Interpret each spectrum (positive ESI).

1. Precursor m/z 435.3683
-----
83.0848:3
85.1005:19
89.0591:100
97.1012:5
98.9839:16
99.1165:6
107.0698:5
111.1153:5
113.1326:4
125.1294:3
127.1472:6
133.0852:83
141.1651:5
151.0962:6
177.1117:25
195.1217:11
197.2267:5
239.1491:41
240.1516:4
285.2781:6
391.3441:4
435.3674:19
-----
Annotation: Ion C24H51O6+, likely [M+H]+ of C24H50O6; structure open. Eluted at 6.4 min.
Peaks: 85.1005: C6H13+; 97.1012: C7H13+; 99.1165: C7H15+; 107.0698: C4H11O3+; 127.1472: C9H19+; 151.0962: C6H15O4+; 195.1217: C8H19O5+; 285.2781: C18H37O2+; 435.3674: precursor
Chance of each structure for C24H50O6 [M+H]+: CCCCCCCCCCCCCCOCCOCCOCCOCCOCCO, p=47%; something else, p=53%

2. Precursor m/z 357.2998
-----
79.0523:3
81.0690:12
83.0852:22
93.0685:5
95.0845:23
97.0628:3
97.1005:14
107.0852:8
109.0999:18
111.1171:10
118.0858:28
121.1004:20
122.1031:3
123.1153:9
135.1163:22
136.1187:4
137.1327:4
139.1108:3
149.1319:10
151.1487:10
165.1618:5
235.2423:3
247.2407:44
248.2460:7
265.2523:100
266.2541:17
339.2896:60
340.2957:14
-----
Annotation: MG 18:1, C21H40O4, [M+H]+ (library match). Eluted at 6.5 min.
Peaks: 81.0690: C6H9+; 83.0852: C6H11+; 93.0685: C7H9+; 95.0845: C7H11+; 97.1005: C7H13+; 107.0852: C8H11+; 109.0999: C8H13+; 111.1171: C8H15+; 121.1004: C9H13+; 123.1153: C9H15+; 135.1163: C10H15+; 137.1327: C10H17+; 139.1108: C9H15O+; 149.1319: C11H17+; 247.2407: C18H31+; 265.2523: C18H33O+ loss of C3H8O3

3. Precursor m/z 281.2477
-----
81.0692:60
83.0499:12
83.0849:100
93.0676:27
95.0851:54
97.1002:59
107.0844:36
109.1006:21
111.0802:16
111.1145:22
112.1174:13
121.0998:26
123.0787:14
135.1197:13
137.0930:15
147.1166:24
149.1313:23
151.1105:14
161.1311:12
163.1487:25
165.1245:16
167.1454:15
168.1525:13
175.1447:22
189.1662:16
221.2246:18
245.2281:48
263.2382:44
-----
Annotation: Ion formula C18H33O2+; adduct and structure open. Likely class: Fatty Acyls. Eluted at 6.5 min.
Peaks: 81.0692: C6H9+; 83.0849: C6H11+; 95.0851: C7H11+; 97.1002: C7H13+; 107.0844: C8H11+; 109.1006: C8H13+; 111.0802: C7H11O+; 121.0998: C9H13+; 147.1166: C11H15+; 149.1313: C11H17+; 151.1105: C10H15O+; 221.2246: C16H29+ loss of C2H4O2

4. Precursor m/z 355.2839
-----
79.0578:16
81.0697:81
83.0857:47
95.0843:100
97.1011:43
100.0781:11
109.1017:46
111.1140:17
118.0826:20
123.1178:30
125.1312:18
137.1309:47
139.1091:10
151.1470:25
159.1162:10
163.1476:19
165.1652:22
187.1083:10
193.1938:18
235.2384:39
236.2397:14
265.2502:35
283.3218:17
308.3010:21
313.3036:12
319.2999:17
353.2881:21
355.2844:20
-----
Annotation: Ion formula C21H39O4+; adduct and structure open. Eluted at 6.6 min.
Peaks: 81.0697: C6H9+; 83.0857: C6H11+; 95.0843: C7H11+; 97.1011: C7H13+; 125.1312: C9H17+; 137.1309: C10H17+; 151.1470: C11H19+; 159.1162: C12H15+; 163.1476: C12H19+; 193.1938: C14H25+; 265.2502: C18H33O+ loss of C3H6O3; 355.2844: precursor

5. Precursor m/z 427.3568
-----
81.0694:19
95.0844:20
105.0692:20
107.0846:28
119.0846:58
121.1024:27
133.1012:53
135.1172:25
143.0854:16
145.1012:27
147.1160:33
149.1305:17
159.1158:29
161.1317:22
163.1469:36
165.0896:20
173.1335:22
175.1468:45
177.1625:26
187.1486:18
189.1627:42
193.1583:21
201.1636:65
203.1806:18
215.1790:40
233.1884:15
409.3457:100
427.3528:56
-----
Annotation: Ion formula C29H47O2+; adduct and structure open. Eluted at 6.6 min.
Peaks: 81.0694: C6H9+; 95.0844: C7H11+; 105.0692: C8H9+; 107.0846: C8H11+; 119.0846: C9H11+; 133.1012: C10H13+; 143.0854: C11H11+; 145.1012: C11H13+; 147.1160: C11H15+; 159.1158: C12H15+; 161.1317: C12H17+; 163.1469: C12H19+; 165.0896: C10H13O2+; 175.1468: C13H19+; 177.1625: C13H21+; 189.1627: C14H21+; 193.1583: C13H21O+; 201.1636: C15H21+; 215.1790: C16H23+; 233.1884: C16H25O+; 409.3457: C29H45O+ loss of H2O; 427.3528: precursor

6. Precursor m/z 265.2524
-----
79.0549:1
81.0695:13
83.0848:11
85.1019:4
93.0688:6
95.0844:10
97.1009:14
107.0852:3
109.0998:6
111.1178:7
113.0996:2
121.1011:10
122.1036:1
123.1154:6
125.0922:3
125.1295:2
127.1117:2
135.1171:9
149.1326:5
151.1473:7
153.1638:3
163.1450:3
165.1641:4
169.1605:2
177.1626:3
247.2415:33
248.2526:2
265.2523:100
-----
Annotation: Ion formula C18H33O+; adduct and structure open. Eluted at 7.0 min.
Peaks: 81.0695: C6H9+; 83.0848: C6H11+; 93.0688: C7H9+; 95.0844: C7H11+; 97.1009: C7H13+; 107.0852: C8H11+; 109.0998: C8H13+; 121.1011: C9H13+; 123.1154: C9H15+; 127.1117: C8H15O+; 135.1171: C10H15+; 149.1326: C11H17+; 151.1473: C11H19+; 153.1638: C11H21+; 177.1626: C13H21+ loss of C5H12O; 247.2415: C18H31+ loss of H2O; 265.2523: precursor

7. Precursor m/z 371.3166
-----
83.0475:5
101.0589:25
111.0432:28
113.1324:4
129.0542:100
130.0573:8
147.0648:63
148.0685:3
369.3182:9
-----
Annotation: Tentative: Di(2-ethylhexyl) adipate (C22H42O4, [M+H]+), C(=O)(CCCCC(=O)OCC(CC)CCCC)OCC(CC)CCCC, or a close isomer. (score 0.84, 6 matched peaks). Eluted at 7.6 min.
Peaks: 101.0589: C5H9O2+; 111.0432: C6H7O2+; 129.0542: C6H9O3+; 147.0648: C6H11O4+

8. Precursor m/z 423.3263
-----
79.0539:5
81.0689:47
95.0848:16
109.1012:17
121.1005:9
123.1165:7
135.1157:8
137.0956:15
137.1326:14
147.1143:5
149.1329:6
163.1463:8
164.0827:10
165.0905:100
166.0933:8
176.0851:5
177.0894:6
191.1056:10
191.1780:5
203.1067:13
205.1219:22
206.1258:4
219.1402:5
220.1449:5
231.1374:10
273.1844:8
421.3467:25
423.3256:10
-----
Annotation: Ion formula C29H43O2+; adduct and structure open. Eluted at 8.2 min.
Peaks: 79.0539: C6H7+; 81.0689: C6H9+; 95.0848: C7H11+; 109.1012: C8H13+; 121.1005: C9H13+; 123.1165: C9H15+; 135.1157: C10H15+; 137.0956: C9H13O+; 137.1326: C10H17+; 165.0905: C10H13O2+; 177.0894: C11H13O2+; 191.1056: C12H15O2+; 191.1780: C14H23+; 205.1219: C13H17O2+; 231.1374: C15H19O2+; 273.1844: C18H25O2+; 423.3256: precursor
Chance of each structure: Vatiquinone, CC(C)=CCCC(C)=CCCC(C)=CCCC(C)(O)CCC1=C(C)C(=O)C(C)=C(C)C1=O as [M+H-H2O]+, p=30%; CC(C)=CCCC(C)=CC=CC(C)=CCCC1(C)CCc2c(C)c(O)c(C)c(C)c2O1 as [M+H]+, p=10%; something else, p=60%

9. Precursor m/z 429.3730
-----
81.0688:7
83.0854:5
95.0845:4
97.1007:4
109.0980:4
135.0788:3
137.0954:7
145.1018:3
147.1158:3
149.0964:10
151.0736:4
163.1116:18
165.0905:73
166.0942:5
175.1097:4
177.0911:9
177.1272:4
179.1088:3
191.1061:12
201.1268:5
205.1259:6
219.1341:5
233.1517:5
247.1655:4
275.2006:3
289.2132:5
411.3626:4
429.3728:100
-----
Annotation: Ion formula C29H49O2+; adduct and structure open. Likely class: Prenol lipids. Eluted at 8.5 min.
Peaks: 81.0688: C6H9+; 83.0854: C6H11+; 95.0845: C7H11+; 97.1007: C7H13+; 137.0954: C9H13O+; 147.1158: C11H15+; 149.0964: C10H13O+; 163.1116: C11H15O+; 165.0905: C10H13O2+; 177.0911: C11H13O2+; 177.1272: C12H17O+; 191.1061: C12H15O2+; 201.1268: C14H17O+; 233.1517: C15H21O2+; 429.3728: precursor
Chance of each structure for C29H48O2 [M+H]+: Cc1c(C)c2c(c(C)c1O)CCC(C)(C=CCC(C)CCCC(C)CCCC(C)C)O2, p=26%; something else, p=74%

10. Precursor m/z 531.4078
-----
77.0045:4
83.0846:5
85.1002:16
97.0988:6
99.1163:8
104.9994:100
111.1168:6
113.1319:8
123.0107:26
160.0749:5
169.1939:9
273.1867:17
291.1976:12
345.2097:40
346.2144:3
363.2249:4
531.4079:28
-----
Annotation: Level 2: C30H58O5S | [M+H]+ | CCCCCCCCCCCCOC(=O)CCSCCC(=O)OCCCCCCC(O)CCCCC Chain, branch and double-bond positions are not determined. Eluted at 8.6 min.
Peaks: 77.0045: C2H5OS+; 83.0846: C6H11+; 85.1002: C6H13+; 99.1163: C7H15+; 104.9994: C3H5O2S+; 111.1168: C8H15+; 113.1319: C8H17+; 123.0107: C3H7O3S+; 169.1939: C12H25+; 273.1867: C15H29O2S+; 291.1976: C15H31O3S+; 531.4079: precursor

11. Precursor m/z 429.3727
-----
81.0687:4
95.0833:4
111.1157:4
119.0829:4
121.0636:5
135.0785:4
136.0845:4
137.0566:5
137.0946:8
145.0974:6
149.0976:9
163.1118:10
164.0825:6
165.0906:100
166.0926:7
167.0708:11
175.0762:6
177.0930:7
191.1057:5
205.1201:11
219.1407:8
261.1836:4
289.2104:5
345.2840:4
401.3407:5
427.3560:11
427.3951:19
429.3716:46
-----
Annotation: Ion formula C29H49O2+; adduct and structure open. Eluted at 8.8 min.
Peaks: 81.0687: C6H9+; 111.1157: C8H15+; 121.0636: C8H9O+; 137.0946: C9H13O+; 163.1118: C11H15O+; 165.0906: C10H13O2+; 191.1057: C12H15O2+; 401.3407: C27H45O2+ loss of C2H4; 429.3716: precursor

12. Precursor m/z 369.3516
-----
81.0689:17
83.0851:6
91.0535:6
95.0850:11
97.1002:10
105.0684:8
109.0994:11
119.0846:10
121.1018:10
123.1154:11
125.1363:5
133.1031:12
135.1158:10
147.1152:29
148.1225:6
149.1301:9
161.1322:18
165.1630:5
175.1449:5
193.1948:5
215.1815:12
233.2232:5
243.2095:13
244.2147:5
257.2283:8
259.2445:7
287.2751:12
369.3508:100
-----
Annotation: Ion formula C27H45+; adduct and structure open. Eluted at 9.2 min.
Peaks: 81.0689: C6H9+; 83.0851: C6H11+; 91.0535: C7H7+; 95.0850: C7H11+; 97.1002: C7H13+; 105.0684: C8H9+; 119.0846: C9H11+; 123.1154: C9H15+; 135.1158: C10H15+; 147.1152: C11H15+; 161.1322: C12H17+; 165.1630: C12H21+; 193.1948: C14H25+; 243.2095: C18H27+; 369.3508: precursor

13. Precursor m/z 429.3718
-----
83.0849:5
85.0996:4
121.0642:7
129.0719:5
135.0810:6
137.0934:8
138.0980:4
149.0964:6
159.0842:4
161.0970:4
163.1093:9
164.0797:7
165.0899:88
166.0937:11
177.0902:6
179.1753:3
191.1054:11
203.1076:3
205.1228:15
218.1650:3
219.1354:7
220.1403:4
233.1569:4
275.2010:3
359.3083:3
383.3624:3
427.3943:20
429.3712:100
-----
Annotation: Ion formula C29H49O2+; adduct and structure open. Eluted at 9.2 min.
Peaks: 83.0849: C6H11+; 121.0642: C8H9O+; 149.0964: C10H13O+; 165.0899: C10H13O2+; 177.0902: C11H13O2+; 191.1054: C12H15O2+; 429.3712: precursor

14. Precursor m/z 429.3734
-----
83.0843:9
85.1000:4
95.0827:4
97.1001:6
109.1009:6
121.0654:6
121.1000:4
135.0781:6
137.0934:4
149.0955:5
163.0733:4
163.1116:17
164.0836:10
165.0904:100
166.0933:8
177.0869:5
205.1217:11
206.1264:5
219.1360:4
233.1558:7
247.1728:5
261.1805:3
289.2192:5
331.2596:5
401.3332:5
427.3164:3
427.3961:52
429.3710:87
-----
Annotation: Ion formula C29H49O2+; adduct and structure open. Eluted at 9.3 min.
Peaks: 83.0843: C6H11+; 85.1000: C6H13+; 97.1001: C7H13+; 109.1009: C8H13+; 149.0955: C10H13O+; 163.1116: C11H15O+; 165.0904: C10H13O2+; 205.1217: C13H17O2+; 219.1360: C14H19O2+; 429.3710: precursor

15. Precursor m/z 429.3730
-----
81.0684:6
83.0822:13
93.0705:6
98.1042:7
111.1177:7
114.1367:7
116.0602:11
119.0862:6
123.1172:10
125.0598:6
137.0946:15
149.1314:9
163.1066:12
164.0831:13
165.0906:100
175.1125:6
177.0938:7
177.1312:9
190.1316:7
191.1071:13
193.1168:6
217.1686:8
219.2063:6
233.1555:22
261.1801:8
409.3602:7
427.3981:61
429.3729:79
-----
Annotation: Ion formula C29H49O2+; adduct and structure open. Eluted at 9.3 min.
Peaks: 123.1172: C9H15+; 125.0598: C7H9O2+; 137.0946: C9H13O+; 149.1314: C11H17+; 164.0831: C10H12O2+•; 165.0906: C10H13O2+; 429.3729: precursor

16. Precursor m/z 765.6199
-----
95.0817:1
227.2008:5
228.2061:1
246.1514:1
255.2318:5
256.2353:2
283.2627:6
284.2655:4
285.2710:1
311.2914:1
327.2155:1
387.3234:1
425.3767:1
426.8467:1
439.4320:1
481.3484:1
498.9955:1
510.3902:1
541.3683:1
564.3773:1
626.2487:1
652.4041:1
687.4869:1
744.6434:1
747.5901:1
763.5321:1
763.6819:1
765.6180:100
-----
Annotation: No annotation. Eluted at 9.4 min.

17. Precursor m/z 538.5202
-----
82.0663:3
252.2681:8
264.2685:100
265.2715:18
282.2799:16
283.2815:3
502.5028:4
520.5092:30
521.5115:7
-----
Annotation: Cer 18:1;O2/16:0, C34H67NO3, [M+H]+; ceramide by its class-specific fragments. Eluted at 9.4 min.
Peaks: 252.2681: C17H34N+

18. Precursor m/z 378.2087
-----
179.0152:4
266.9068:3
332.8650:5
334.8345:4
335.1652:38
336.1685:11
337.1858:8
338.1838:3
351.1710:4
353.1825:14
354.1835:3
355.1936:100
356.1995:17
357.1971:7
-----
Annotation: Unknown. Eluted at 10.4 min.

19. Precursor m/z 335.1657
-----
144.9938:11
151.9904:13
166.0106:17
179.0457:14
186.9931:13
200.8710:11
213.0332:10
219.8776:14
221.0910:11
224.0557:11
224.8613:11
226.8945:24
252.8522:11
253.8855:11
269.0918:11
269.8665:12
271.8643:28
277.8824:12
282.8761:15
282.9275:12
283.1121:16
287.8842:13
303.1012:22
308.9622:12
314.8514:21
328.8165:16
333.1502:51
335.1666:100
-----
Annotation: No confident match or formula. Eluted at 10.6 min.

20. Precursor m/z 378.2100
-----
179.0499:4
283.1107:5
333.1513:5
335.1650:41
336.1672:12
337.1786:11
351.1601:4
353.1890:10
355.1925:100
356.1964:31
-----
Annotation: Unassigned. Eluted at 10.9 min.

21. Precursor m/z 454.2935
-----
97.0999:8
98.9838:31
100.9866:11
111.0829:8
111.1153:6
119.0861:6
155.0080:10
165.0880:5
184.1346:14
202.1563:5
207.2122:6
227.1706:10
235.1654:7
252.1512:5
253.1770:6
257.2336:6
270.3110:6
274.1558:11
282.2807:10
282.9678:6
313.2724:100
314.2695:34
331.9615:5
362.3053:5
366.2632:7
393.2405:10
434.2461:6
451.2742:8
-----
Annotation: lysophosphatidylethanolamine; LPE 16:0; C21H44NO7P; [M+H]+. Branching and the place of the chain on the backbone are not determined. Eluted at 11.8 min.
Peaks: 97.0999: C7H13+; 98.9838: H4O4P+; 100.9866: C3HO4+; 313.2724: C19H37O3+; 366.2632: C21H36NO4+ loss of H9O3P

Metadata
Source: Homo sapiens
Acquired on: maXis
This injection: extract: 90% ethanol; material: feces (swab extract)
Study: AMG 500 09202016
Keywords: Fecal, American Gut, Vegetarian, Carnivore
